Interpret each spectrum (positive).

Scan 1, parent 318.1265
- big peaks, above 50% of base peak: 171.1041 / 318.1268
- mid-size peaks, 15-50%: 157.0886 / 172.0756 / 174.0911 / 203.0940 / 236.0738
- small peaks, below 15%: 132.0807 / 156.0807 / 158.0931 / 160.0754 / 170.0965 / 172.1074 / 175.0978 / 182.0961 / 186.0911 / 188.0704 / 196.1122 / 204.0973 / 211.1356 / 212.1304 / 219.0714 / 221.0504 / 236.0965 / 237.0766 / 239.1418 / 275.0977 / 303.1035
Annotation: Ion C16H20N3O2S+, likely [M+H]+ of C16H19N3O2S; structure open. Elutes at 1071 s.
Peaks: 318.1268: precursor; 172.0756: C11H10NO+; 160.0754: C10H10NO+; 132.0807: C9H10N+

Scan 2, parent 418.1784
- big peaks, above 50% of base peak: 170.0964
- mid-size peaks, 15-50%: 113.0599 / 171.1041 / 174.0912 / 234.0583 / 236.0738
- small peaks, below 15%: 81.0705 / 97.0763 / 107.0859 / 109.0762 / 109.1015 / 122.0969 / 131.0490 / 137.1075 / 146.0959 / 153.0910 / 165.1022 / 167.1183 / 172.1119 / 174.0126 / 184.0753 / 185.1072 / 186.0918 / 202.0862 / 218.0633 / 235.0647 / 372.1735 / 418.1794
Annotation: Ion C21H28N3O4S+, likely [M+H]+ of C21H27N3O4S; structure open. Class: Naphthalenes. Elutes at 1068 s.
Peaks: 418.1794: precursor; 372.1735: C20H26N3O2S+ loss of CH2O2; 234.0583: C12H12NO2S+; 218.0633: C12H12NOS+; 202.0862: C12H12NO2+; 186.0918: C12H12NO+; 185.1072: C12H13N2+; 172.1119: C12H14N+; 167.1183: C9H15N2O+; 165.1022: C9H13N2O+; 146.0959: C10H12N+; 137.1075: C8H13N2+; 113.0599: C6H9O2+; 109.1015: C8H13+; 109.0762: C6H9N2+; 107.0859: C8H11+; 97.0763: C5H9N2+

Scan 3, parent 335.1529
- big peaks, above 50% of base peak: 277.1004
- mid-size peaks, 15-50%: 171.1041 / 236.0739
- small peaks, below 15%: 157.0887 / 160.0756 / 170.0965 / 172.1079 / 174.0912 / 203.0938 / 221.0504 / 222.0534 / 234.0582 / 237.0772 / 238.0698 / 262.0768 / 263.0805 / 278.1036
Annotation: Composition C16H23N4O2S+; not identified further. This ion alone may not settle the call. Elutes at 1069 s.
Peaks: 277.1004: C14H17N2O2S+ loss of C2H6N2; 221.0504: C9H9N4OS+; 203.0938: C10H11N4O+

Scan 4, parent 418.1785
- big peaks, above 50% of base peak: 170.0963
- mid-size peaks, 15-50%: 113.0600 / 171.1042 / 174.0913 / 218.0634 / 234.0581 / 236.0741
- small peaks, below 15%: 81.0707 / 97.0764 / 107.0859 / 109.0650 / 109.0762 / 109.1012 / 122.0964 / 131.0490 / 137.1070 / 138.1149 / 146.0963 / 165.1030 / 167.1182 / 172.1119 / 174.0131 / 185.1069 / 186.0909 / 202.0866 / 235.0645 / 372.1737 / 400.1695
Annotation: Ion C21H28N3O4S+, likely [M+H]+ of C21H27N3O4S; structure open. Class: Naphthalenes. Elutes at 1068 s.
Peaks: 372.1737: C20H26N3O2S+ loss of CH2O2; 234.0581: C12H12NO2S+; 218.0634: C12H12NOS+; 202.0866: C12H12NO2+; 186.0909: C12H12NO+; 185.1069: C12H13N2+; 172.1119: C12H14N+; 167.1182: C9H15N2O+; 165.1030: C9H13N2O+; 137.1070: C8H13N2+; 122.0964: C8H12N+; 113.0600: C6H9O2+; 109.1012: C8H13+; 109.0762: C6H9N2+; 107.0859: C8H11+; 97.0764: C5H9N2+

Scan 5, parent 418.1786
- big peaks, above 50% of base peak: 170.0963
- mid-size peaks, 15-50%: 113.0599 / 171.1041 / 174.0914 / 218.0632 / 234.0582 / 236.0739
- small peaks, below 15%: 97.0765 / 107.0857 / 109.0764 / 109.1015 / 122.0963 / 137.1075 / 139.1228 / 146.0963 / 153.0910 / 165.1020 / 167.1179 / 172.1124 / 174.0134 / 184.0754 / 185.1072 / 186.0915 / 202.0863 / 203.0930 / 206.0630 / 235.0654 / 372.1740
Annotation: Ion C21H28N3O4S+, likely [M+H]+ of C21H27N3O4S; structure open. Class: Naphthalenes. Elutes at 1069 s.
Peaks: 372.1740: C20H26N3O2S+ loss of CH2O2; 234.0582: C12H12NO2S+; 202.0863: C12H12NO2+; 186.0915: C12H12NO+; 185.1072: C12H13N2+; 172.1124: C12H14N+; 167.1179: C9H15N2O+; 165.1020: C9H13N2O+; 146.0963: C10H12N+; 137.1075: C8H13N2+; 113.0599: C6H9O2+; 109.1015: C8H13+; 109.0764: C6H9N2+; 107.0857: C8H11+; 97.0765: C5H9N2+

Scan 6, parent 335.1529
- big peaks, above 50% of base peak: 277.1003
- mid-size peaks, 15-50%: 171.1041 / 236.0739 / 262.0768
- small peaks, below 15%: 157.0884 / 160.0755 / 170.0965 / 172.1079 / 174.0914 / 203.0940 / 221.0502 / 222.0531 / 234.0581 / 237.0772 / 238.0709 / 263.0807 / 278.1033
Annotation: Composition C16H23N4O2S+; not identified further. This ion alone may not settle the call. Elutes at 1070 s.
Peaks: 277.1003: C14H17N2O2S+ loss of C2H6N2; 221.0502: C9H9N4OS+; 203.0940: C10H11N4O+

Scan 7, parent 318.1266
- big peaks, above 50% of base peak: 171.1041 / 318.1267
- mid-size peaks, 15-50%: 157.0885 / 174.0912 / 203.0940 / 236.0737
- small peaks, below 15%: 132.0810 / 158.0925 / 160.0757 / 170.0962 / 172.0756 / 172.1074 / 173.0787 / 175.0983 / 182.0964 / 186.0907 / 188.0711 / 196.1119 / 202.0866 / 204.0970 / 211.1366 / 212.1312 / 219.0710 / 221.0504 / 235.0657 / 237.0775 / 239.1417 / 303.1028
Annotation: Ion C16H20N3O2S+, likely [M+H]+ of C16H19N3O2S; structure open. Class: Naphthalenes. Elutes at 1070 s.
Peaks: 318.1267: precursor; 172.0756: C11H10NO+; 160.0757: C10H10NO+; 132.0810: C9H10N+

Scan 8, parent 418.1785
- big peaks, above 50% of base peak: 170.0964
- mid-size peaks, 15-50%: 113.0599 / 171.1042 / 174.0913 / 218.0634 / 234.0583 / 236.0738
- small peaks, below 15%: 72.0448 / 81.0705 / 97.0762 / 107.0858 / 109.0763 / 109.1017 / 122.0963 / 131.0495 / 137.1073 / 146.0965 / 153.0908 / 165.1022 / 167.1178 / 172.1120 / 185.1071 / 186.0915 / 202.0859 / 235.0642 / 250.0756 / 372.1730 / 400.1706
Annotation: Ion C21H28N3O4S+, likely [M+H]+ of C21H27N3O4S; structure open. Elutes at 1067 s.
Peaks: 372.1730: C20H26N3O2S+ loss of CH2O2; 234.0583: C12H12NO2S+; 218.0634: C12H12NOS+; 202.0859: C12H12NO2+; 186.0915: C12H12NO+; 185.1071: C12H13N2+; 172.1120: C12H14N+; 167.1178: C9H15N2O+; 165.1022: C9H13N2O+; 146.0965: C10H12N+; 137.1073: C8H13N2+; 122.0963: C8H12N+; 113.0599: C6H9O2+; 109.1017: C8H13+; 109.0763: C6H9N2+; 107.0858: C8H11+; 97.0762: C5H9N2+

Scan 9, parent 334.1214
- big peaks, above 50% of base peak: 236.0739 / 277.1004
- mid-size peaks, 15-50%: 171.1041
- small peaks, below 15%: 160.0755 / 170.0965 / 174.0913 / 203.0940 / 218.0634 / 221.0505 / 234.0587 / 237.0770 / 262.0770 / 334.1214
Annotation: Ion C16H20N3O3S+, likely [M+H]+ of C16H19N3O3S; structure open. Elutes at 1067 s.
Peaks: 334.1214: precursor; 277.1004: C14H17N2O2S+ loss of C2H3NO

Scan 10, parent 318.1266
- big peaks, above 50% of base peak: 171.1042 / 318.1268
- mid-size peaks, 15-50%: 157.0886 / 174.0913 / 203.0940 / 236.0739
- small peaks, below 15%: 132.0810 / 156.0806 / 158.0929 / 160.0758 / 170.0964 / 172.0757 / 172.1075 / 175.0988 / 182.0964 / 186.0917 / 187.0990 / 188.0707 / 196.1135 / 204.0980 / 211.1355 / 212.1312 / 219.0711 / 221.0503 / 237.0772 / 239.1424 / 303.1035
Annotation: Ion C16H20N3O2S+, likely [M+H]+ of C16H19N3O2S; structure open. Class: Naphthalenes. Elutes at 1071 s.
Peaks: 318.1268: precursor; 172.0757: C11H10NO+; 160.0758: C10H10NO+; 132.0810: C9H10N+

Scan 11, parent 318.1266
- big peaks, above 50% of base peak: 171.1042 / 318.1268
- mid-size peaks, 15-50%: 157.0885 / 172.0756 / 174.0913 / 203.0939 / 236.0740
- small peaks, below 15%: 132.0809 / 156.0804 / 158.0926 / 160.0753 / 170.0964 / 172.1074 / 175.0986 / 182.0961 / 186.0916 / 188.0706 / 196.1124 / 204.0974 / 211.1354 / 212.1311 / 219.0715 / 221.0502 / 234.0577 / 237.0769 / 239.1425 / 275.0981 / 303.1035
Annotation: Ion C16H20N3O2S+, likely [M+H]+ of C16H19N3O2S; structure open. Class: Naphthalenes. Elutes at 1070 s.
Peaks: 318.1268: precursor; 172.0756: C11H10NO+; 160.0753: C10H10NO+; 132.0809: C9H10N+

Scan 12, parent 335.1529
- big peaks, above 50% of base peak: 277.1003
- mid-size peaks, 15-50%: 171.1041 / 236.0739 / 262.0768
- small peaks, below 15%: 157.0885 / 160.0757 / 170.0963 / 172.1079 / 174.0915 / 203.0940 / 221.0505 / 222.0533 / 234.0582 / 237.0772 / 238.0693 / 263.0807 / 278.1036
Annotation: Composition C16H23N4O2S+; not identified further. This ion alone may not settle the call. Elutes at 1069 s.
Peaks: 277.1003: C14H17N2O2S+ loss of C2H6N2; 221.0505: C9H9N4OS+; 203.0940: C10H11N4O+

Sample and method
Source given for the study: environmental samples
Study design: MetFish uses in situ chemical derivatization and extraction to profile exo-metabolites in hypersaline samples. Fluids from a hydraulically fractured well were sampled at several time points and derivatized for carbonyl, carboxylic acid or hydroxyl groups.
Method: carbonyl derivatization
Data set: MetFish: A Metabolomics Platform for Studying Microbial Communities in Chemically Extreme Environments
